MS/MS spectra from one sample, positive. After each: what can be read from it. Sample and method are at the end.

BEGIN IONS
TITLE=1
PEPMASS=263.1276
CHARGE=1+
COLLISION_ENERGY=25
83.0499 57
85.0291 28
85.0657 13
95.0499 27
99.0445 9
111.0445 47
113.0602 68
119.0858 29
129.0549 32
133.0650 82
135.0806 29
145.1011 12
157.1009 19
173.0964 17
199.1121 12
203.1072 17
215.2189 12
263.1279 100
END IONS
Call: The ion is C15H19O4+. It comes off at 1.0 min.
Peak assignments: 263.1279 = C15H19O4+ precursor; 203.1072 = C13H15O2+ (loss of C2H4O2); 199.1121 = C14H15O+ (loss of CH2O2 + H2O); 173.0964 = C12H13O+ (loss of C3H6O3); 145.1011 = C11H13+; 135.0806 = C9H11O+; 133.0650 = C9H9O+; 129.0549 = C6H9O3+; 119.0858 = C9H11+; 113.0602 = C6H9O2+; 111.0445 = C6H7O2+; 99.0445 = C5H7O2+; 95.0499 = C6H7O+; 85.0657 = C5H9O+; 85.0291 = C4H5O2+; 83.0499 = C5H7O+

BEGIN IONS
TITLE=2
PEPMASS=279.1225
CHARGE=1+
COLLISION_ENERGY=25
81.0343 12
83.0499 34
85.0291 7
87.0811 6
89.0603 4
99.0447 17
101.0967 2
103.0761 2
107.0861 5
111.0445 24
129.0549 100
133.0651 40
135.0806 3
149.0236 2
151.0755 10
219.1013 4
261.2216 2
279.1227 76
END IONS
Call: The ion is C15H19O5+. It comes off at 1.0 min.
Peak assignments: 279.1227 = C15H19O5+ precursor; 151.0755 = C9H11O2+; 133.0651 = C9H9O+; 129.0549 = C6H9O3+; 111.0445 = C6H7O2+; 107.0861 = C8H11+; 99.0447 = C5H7O2+; 87.0811 = C5H11O+; 85.0291 = C4H5O2+; 83.0499 = C5H7O+; 81.0343 = C5H5O+

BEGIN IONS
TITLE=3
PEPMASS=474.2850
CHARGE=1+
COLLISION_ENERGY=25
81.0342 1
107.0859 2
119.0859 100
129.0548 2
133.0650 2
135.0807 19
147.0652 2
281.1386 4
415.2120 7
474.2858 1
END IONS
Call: The ion is C27H40NO6+. It comes off at 1.0 min.
Peak assignments: 474.2858 = C27H40NO6+ precursor; 135.0807 = C9H11O+; 119.0859 = C9H11+

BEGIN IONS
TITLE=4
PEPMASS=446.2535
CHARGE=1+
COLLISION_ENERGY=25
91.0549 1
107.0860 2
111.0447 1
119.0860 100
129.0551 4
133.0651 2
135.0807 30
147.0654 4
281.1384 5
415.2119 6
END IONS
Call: Ion C25H36NO6+, likely [M+NH4]+ of C25H32O6; structure open. It comes off at 1.0 min.
Peak assignments: 135.0807 = C9H11O+; 119.0860 = C9H11+
Structure candidates for C25H32O6 [M+NH4]+, most likely first: Cc1ccc(C2OC(C(O)CO)C3OC(c4ccc(C)c(C)c4)OC(C)C3O2)cc1C (13%); Cc1ccc(C2OC3COC(c4ccc(C(C)C)cc4)OC3C(C(O)CO)O2)cc1C (9%); Cc1ccc(C2OCC3OC(c4ccc(C(C)C)cc4)OC(C(O)CO)C3O2)cc1C (5%); something else (73%)

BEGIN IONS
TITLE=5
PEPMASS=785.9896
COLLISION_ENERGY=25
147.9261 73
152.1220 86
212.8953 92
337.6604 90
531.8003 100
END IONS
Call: Not annotated. It comes off at 1.0 min.

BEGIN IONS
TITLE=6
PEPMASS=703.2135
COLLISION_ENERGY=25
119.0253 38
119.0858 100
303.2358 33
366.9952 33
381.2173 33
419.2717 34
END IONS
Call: No annotation. It comes off at 1.1 min.

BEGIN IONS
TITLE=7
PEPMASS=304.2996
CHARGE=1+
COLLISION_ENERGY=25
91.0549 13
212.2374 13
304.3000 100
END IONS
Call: Benzododecinium, CCCCCCCCCCCC[N+](C)(C)Cc1ccccc1 or a close isomer (C21H38N, [M]+). It comes off at 1.1 min.
Peak assignments: 304.3000 = C21H38N+ precursor; 212.2374 = C14H30N+ (loss of C7H8); 91.0549 = C7H7+
Structure candidates for C21H38N [M]+, most likely first: Benzododecinium, CCCCCCCCCCCC[N+](C)(C)Cc1ccccc1 (97%); something else (3%)

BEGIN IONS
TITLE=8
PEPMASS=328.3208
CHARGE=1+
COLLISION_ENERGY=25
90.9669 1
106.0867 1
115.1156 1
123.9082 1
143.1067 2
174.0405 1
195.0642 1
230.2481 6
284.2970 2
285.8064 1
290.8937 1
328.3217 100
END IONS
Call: The ion is C20H42NO2+. It comes off at 1.4 min.
Peak assignments: 328.3217 = C20H42NO2+ precursor; 284.2970 = C18H38NO+ (loss of C2H4O); 230.2481 = C14H32NO+ (loss of C6H10O); 143.1067 = C8H15O2+; 106.0867 = C4H12NO2+

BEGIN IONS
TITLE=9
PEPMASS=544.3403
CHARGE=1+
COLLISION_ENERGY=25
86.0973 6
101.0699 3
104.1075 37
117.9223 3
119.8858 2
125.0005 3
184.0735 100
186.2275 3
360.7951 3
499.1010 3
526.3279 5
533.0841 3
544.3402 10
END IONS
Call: Lipid: LPC 20:4 (C28H50NO7P, [M+H]+). The chain is known only by its carbons and double bonds. It comes off at 1.4 min.
Peak assignments: 544.3402 = C28H51NO7P+ precursor; 184.0735 = C5H15NO4P+; 104.1075 = C5H14NO+; 86.0973 = C5H12N+

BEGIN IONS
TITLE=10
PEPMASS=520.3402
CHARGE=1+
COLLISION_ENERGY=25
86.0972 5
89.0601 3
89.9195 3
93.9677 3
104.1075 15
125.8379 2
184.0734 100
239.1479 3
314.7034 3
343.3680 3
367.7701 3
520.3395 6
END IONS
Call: [M+H]+ of LPC 18:2, C26H50NO7P (rule-based lipid annotation). It comes off at 1.4 min.
Peak assignments: 520.3395 = C26H51NO7P+ precursor; 184.0734 = C5H15NO4P+; 104.1075 = C5H14NO+; 86.0972 = C5H12N+

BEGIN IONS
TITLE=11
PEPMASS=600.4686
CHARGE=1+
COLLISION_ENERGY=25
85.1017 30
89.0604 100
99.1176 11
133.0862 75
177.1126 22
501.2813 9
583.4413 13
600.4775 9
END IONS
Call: Ion C30H66NO10+, likely [M+NH4]+ of C30H62O10; structure open. Class: Organooxygen compounds. It comes off at 1.5 min.
Peak assignments: 600.4775 = C30H66NO10+ precursor; 177.1126 = C8H17O4+; 133.0862 = C6H13O3+; 99.1176 = C7H15+; 89.0604 = C4H9O2+; 85.1017 = C6H13+
Structure candidates for C30H62O10 [M+NH4]+, most likely first: CCCCCCCCCCOCC(C)OCC(C)OCCOCCOCCOCCOCCOCCOCCO (51%); Polidocanol, CCCCCCCCCCCCOCCOCCOCCOCCOCCOCCOCCOCCOCCO (3%); something else (46%)

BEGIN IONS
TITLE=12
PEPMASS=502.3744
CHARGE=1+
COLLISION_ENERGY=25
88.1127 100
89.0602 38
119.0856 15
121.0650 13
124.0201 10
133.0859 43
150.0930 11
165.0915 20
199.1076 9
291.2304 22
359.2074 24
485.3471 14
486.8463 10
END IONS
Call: The ion is C27H52NO7+. It comes off at 1.6 min.
Peak assignments: 359.2074 = C18H31O7+; 165.0915 = C10H13O2+; 150.0930 = C9H12NO+; 121.0650 = C8H9O+; 119.0856 = C9H11+

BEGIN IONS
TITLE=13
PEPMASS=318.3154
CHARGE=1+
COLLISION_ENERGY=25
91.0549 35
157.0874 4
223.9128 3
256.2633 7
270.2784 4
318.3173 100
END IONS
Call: The ion is C22H40N+. It comes off at 1.7 min.
Peak assignments: 318.3173 = C22H40N+ precursor; 91.0549 = C7H7+

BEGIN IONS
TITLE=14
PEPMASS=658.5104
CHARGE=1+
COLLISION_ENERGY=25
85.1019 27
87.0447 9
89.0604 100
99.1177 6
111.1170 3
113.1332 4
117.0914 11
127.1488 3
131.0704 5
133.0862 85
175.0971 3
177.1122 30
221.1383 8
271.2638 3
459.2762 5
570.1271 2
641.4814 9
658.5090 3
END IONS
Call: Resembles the [M+NH4]+ spectrum of Polidocanol (CCCCCCCCCCCCOCCOCCOCCOCCOCCOCCOCCOCCOCCO, m/z 600.4681); the precursor differs by +C3H6O. Likely C33H68O11, observed as [M+NH4]+. Treat the relationship as a lead only. It comes off at 1.7 min.
Peak assignments: 658.5090 = C33H72NO11+ precursor; 271.2638 = C17H35O2+; 177.1122 = C8H17O4+; 175.0971 = C8H15O4+; 133.0862 = C6H13O3+; 131.0704 = C6H11O3+; 127.1488 = C9H19+; 117.0914 = C6H13O2+; 113.1332 = C8H17+; 111.1170 = C8H15+; 99.1177 = C7H15+; 89.0604 = C4H9O2+; 87.0447 = C4H7O2+; 85.1019 = C6H13+

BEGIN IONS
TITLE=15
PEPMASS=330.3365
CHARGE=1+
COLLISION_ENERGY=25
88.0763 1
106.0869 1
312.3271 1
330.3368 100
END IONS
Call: The ion is C20H44NO2+. It comes off at 1.7 min.
Peak assignments: 330.3368 = C20H44NO2+ precursor; 312.3271 = C20H42NO+ (loss of H2O)

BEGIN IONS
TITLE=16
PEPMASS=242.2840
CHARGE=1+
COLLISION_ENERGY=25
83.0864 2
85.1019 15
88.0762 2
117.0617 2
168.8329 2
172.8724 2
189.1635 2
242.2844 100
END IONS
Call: The ion is C16H36N+. It comes off at 1.9 min.
Peak assignments: 242.2844 = C16H36N+ precursor; 85.1019 = C6H13+; 83.0864 = C6H11+

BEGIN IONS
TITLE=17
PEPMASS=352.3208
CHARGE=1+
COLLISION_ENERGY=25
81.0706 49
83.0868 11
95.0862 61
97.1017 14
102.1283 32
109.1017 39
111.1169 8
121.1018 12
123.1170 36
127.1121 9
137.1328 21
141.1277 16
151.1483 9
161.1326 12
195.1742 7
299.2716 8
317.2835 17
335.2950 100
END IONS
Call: The ion is C22H42NO2+. It comes off at 1.9 min.
Peak assignments: 335.2950 = C22H39O2+ (loss of NH3); 161.1326 = C12H17+; 151.1483 = C11H19+; 141.1277 = C9H17O+; 137.1328 = C10H17+; 127.1121 = C8H15O+; 123.1170 = C9H15+; 121.1018 = C9H13+; 111.1169 = C8H15+; 109.1017 = C8H13+; 97.1017 = C7H13+; 95.0862 = C7H11+; 83.0868 = C6H11+; 81.0706 = C6H9+

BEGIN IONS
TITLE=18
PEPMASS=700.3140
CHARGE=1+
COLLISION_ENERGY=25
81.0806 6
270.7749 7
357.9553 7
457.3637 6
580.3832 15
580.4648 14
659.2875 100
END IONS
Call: Not annotated. It comes off at 2.0 min.

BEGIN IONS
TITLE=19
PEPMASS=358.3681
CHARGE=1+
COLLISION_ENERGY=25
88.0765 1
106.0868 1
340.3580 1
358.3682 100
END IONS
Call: The ion is C22H48NO2+. It comes off at 2.3 min.
Peak assignments: 358.3682 = C22H48NO2+ precursor; 340.3580 = C22H46NO+ (loss of H2O)

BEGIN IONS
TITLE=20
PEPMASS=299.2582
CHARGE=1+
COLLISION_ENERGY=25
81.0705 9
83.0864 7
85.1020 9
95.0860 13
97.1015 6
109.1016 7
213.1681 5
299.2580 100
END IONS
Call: The ion is C18H35O3+. It comes off at 2.3 min.
Peak assignments: 299.2580 = C18H35O3+ precursor; 109.1016 = C8H13+; 97.1015 = C7H13+; 95.0860 = C7H11+; 85.1020 = C6H13+; 83.0864 = C6H11+; 81.0705 = C6H9+

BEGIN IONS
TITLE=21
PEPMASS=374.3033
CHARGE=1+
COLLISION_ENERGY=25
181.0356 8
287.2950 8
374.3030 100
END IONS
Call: The ion is C22H41NNaO2+. Another ion of the same compound would help confirm this. It comes off at 2.4 min.
Peak assignments: 374.3030 = C22H41NNaO2+ precursor; 287.2950 = C18H39O2+ (loss of C4H2NNa)

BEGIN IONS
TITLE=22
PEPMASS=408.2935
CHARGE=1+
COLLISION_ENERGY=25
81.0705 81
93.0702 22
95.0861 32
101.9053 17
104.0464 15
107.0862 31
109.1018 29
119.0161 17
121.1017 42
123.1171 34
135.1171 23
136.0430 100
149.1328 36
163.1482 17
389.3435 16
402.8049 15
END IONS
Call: Ion C24H42NO2S+, likely [M+H]+ of C24H41NO2S; structure open. It comes off at 2.5 min.
Peak assignments: 163.1482 = C12H19+; 149.1328 = C11H17+; 136.0430 = C4H10NO2S+; 135.1171 = C10H15+; 123.1171 = C9H15+; 121.1017 = C9H13+; 119.0161 = C4H7O2S+; 109.1018 = C8H13+; 107.0862 = C8H11+; 95.0861 = C7H11+; 93.0702 = C7H9+; 81.0705 = C6H9+
Structure candidates for C24H41NO2S [M+H]+, most likely first: COC(=O)C(N)CSCC=C(C)CCC=C(C)CCC=C(C)CCC=C(C)C (37%); COC(=O)C(CS)NCC=C(C)CCC=C(C)CCC=C(C)CCC=C(C)C (4%); COC(=O)C(N)CSC(C=C(C)CCC=C(C)C)CC=C(C)CCC=C(C)C (3%); something else (56%)

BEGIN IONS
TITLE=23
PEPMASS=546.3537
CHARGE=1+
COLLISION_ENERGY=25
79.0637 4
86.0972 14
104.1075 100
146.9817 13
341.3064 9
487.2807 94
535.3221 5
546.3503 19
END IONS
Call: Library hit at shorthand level: LPC 18:0 | C26H54NO7P | [M+Na]+. It comes off at 2.5 min.
Peak assignments: 546.3503 = C26H54NNaO7P+ precursor; 487.2807 = C23H45NaO7P+ (loss of C3H9N); 341.3064 = C21H41O3+; 146.9817 = C2H5NaO4P+; 104.1075 = C5H14NO+; 86.0972 = C5H12N+

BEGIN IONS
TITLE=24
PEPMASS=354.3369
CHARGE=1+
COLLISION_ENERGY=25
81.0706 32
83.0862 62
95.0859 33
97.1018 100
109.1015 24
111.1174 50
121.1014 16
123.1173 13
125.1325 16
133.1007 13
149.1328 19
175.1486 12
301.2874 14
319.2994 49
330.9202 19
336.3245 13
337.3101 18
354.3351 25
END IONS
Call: The ion is C22H44NO2+. It comes off at 2.6 min.
Peak assignments: 354.3351 = C22H44NO2+ precursor; 175.1486 = C13H19+; 149.1328 = C11H17+; 125.1325 = C9H17+; 123.1173 = C9H15+; 121.1014 = C9H13+; 111.1174 = C8H15+; 109.1015 = C8H13+; 97.1018 = C7H13+; 95.0859 = C7H11+; 83.0862 = C6H11+; 81.0706 = C6H9+

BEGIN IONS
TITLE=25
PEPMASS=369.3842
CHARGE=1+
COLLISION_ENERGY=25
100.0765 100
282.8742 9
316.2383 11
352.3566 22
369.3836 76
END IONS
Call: The ion is C23H49N2O+. It comes off at 2.7 min.
Peak assignments: 369.3836 = C23H49N2O+ precursor; 100.0765 = C5H10NO+
Structure candidates for C23H48N2O [M+H]+, most likely first: N-[2-[heptadecyl(methyl)amino]ethyl]-N-methylacetamide, CCCCCCCCCCCCCCCCCN(C)CCN(C)C(C)=O (12%); 4-amino-N-octadecylpentanamide, CCCCCCCCCCCCCCCCCCNC(=O)CCC(C)N (4%); something else (84%)

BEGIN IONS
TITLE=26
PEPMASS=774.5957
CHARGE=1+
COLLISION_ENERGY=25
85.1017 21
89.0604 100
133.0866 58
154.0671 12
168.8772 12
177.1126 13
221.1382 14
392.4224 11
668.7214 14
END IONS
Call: Ion C39H84NO13+, likely [M+NH4]+ of C39H80O13; structure open. Class: Organooxygen compounds. It comes off at 2.8 min.
Peak assignments: 177.1126 = C8H17O4+; 133.0866 = C6H13O3+; 89.0604 = C4H9O2+; 85.1017 = C6H13+
Structure candidates for C39H80O13 [M+NH4]+, most likely first: CCCCCCCCCCCCCCCOCCOCCOCCOCCOCCOCCOCCOCCOCCOCCOCCOCCO (49%); something else (51%)

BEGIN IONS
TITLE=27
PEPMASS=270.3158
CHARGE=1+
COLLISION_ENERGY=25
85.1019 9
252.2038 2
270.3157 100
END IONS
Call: The ion is C18H40N+. It comes off at 2.8 min.
Peak assignments: 270.3157 = C18H40N+ precursor; 85.1019 = C6H13+
Structure candidates for C18H39N [M+H]+, most likely first: Octadecylamine, CCCCCCCCCCCCCCCCCCN (14%); N,N-dimethylhexadecan-1-amine, CCCCCCCCCCCCCCCCN(C)C (8%); something else (78%)

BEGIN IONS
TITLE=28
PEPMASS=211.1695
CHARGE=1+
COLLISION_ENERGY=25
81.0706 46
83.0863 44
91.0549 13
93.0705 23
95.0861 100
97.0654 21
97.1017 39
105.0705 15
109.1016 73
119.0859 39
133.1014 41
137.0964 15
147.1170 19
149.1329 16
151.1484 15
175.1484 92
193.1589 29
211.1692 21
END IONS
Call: The ion is C13H23O2+. It comes off at 2.8 min.
Peak assignments: 211.1692 = C13H23O2+ precursor; 193.1589 = C13H21O+ (loss of H2O); 175.1484 = C13H19+ (loss of 2 H2O); 151.1484 = C11H19+ (loss of C2H4O2); 149.1329 = C11H17+ (loss of C2H6O2); 147.1170 = C11H15+ (loss of C2H8O2); 137.0964 = C9H13O+ (loss of C4H10O); 133.1014 = C10H13+ (loss of C3H10O2); 109.1016 = C8H13+; 105.0705 = C8H9+; 97.1017 = C7H13+; 97.0654 = C6H9O+; 95.0861 = C7H11+; 93.0705 = C7H9+; 91.0549 = C7H7+; 83.0863 = C6H11+; 81.0706 = C6H9+

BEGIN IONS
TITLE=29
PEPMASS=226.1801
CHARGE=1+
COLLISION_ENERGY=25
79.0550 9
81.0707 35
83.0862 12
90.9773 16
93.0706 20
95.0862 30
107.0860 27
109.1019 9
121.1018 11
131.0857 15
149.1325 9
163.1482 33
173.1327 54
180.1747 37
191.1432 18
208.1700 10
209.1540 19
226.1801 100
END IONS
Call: The ion is C13H24NO2+. It comes off at 2.9 min.
Peak assignments: 226.1801 = C13H24NO2+ precursor; 209.1540 = C13H21O2+ (loss of NH3); 208.1700 = C13H22NO+ (loss of H2O); 191.1432 = C13H19O+ (loss of H2O + NH3); 180.1747 = C12H22N+ (loss of CH2O2); 173.1327 = C13H17+ (loss of 2 H2O + NH3); 163.1482 = C12H19+ (loss of CH5NO2); 149.1325 = C11H17+ (loss of C2H7NO2); 131.0857 = C10H11+ (loss of C3H13NO2); 121.1018 = C9H13+; 109.1019 = C8H13+; 107.0860 = C8H11+; 95.0862 = C7H11+; 93.0706 = C7H9+; 83.0862 = C6H11+; 81.0707 = C6H9+; 79.0550 = C6H7+

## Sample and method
Species: Homo sapiens
Acquired on: Thermo Q Exactive Orbitrap
Sample metadata: blank injection
Strain: RCC4
Method: positive ion mode
Genotype: control shRNA (shNC)
Extract: methanol-chloroform lipid extraction
Medium: DMEM with 10% fetal bovine serum
Material: renal cancer cells
Study: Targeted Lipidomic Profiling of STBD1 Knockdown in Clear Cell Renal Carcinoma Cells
